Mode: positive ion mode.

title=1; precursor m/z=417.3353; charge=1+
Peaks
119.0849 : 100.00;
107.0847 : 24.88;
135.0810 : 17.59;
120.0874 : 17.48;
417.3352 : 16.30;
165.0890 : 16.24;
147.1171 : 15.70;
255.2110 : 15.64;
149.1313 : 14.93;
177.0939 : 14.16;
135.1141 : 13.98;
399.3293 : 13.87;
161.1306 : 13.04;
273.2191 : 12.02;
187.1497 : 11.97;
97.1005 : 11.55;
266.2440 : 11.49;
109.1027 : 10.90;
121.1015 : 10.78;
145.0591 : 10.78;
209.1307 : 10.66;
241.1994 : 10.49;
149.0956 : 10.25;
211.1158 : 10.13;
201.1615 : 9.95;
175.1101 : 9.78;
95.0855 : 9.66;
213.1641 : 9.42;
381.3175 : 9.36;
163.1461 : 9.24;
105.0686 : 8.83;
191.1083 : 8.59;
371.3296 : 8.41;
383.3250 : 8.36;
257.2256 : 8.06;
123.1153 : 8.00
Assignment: Ion formula C27H45O3+; adduct and structure open. Retention time: 378 s.
Annotated peaks: 95.0855: C7H11+; 97.1005: C7H13+; 105.0686: C8H9+; 107.0847: C8H11+; 119.0849: C9H11+; 121.1015: C9H13+; 147.1171: C11H15+; 149.0956: C10H13O+; 149.1313: C11H17+; 175.1101: C12H15O+; 209.1307: C16H17+; 255.2110: C19H27+; 257.2256: C19H29+; 273.2191: C19H29O+; 371.3296: C26H43O+ loss of CH2O2; 417.3352: precursor
Possible structures for C27H44O3 [M+H]+ (probability): Calcitriol, C=C1C(=CC=C2CCCC3(C)C2CCC3C(C)CCCC(C)(C)O)CC(O)CC1O 0.25; Secalciferol, C=C1CCC(O)CC1=CC=C1CCCC2(C)C1CCC2C(C)CCC(O)C(C)(C)O 0.16; 20S,23-dihydroxycholecalciferol, C=C1CCC(O)CC1=CC=C1CCCC2(C)C1CCC2C(C)(O)CC(O)CC(C)C 0.16; Tacalcitol, C=C1C(=CC=C2CCCC3(C)C2CCC3C(C)CCC(O)C(C)C)CC(O)CC1O 0.15; 20S,24S-dihydroxycholecalciferol, C=C1CCC(O)CC1=CC=C1CCCC2(C)C1CCC2C(C)(O)CCC(O)C(C)C 0.08; none of these 0.20

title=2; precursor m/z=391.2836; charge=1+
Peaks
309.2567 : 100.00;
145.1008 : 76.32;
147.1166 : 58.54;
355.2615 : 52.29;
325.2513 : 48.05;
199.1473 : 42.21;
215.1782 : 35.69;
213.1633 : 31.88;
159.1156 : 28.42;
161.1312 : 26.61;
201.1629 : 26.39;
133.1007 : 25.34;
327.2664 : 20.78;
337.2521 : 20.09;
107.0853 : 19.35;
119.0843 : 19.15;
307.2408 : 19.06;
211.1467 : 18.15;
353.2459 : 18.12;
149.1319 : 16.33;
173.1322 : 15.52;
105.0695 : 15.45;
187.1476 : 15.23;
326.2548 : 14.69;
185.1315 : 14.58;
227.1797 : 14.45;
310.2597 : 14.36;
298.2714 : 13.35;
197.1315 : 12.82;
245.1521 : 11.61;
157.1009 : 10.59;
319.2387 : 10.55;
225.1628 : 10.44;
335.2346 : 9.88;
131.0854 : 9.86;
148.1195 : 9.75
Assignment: [M+H]+ of C24H38O4. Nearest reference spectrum 12-Ketolithocholic acid, C1CC(O)CC2CCC3C(CC(=O)C4(C)C(C(C)CCC(=O)O)CCC34)C12C; the fit is partial, so an isomer is as likely. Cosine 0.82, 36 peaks. Retention time: 348 s.
Annotated peaks: 105.0695: C8H9+; 107.0853: C8H11+; 119.0843: C9H11+; 131.0854: C10H11+; 133.1007: C10H13+; 145.1008: C11H13+; 147.1166: C11H15+; 149.1319: C11H17+; 157.1009: C12H13+; 159.1156: C12H15+; 161.1312: C12H17+; 173.1322: C13H17+; 185.1315: C14H17+; 187.1476: C14H19+; 199.1473: C15H19+; 201.1629: C15H21+; 213.1633: C16H21+; 215.1782: C16H23+; 245.1521: C16H21O2+; 309.2567: C23H33+ loss of CH6O4; 327.2664: C23H35O+ loss of CH2O2 + H2O; 337.2521: C24H33O+ loss of 3 H2O; 355.2615: C24H35O2+ loss of 2 H2O

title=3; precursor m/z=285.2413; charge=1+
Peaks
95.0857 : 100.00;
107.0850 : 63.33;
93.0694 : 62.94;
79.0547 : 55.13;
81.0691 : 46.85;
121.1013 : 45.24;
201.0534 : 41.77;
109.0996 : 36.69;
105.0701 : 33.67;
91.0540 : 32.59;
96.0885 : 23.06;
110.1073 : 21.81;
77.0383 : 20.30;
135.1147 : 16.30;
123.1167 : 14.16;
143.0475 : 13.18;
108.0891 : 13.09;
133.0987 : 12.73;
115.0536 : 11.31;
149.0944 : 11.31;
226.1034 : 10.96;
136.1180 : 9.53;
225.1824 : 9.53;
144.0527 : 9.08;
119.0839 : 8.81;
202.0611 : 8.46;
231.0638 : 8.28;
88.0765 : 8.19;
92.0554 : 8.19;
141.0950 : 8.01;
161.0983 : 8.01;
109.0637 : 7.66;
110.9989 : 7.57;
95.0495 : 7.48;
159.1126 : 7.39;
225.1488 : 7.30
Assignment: Ion formula C17H33O3+; adduct and structure open. Retention time: 350 s.
Annotated peaks: 77.0383: C6H5+; 79.0547: C6H7+; 81.0691: C6H9+; 91.0540: C7H7+; 93.0694: C7H9+; 95.0495: C6H7O+; 95.0857: C7H11+; 105.0701: C8H9+; 107.0850: C8H11+; 109.0637: C7H9O+; 121.1013: C9H13+; 123.1167: C9H15+

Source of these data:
Organism: Homo sapiens
Acquired on: maXis (Bruker Daltonics maXis series)
Preparation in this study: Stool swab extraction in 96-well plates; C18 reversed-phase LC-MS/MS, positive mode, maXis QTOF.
Material: human stool
Dose: dilution factor 2
Dataset: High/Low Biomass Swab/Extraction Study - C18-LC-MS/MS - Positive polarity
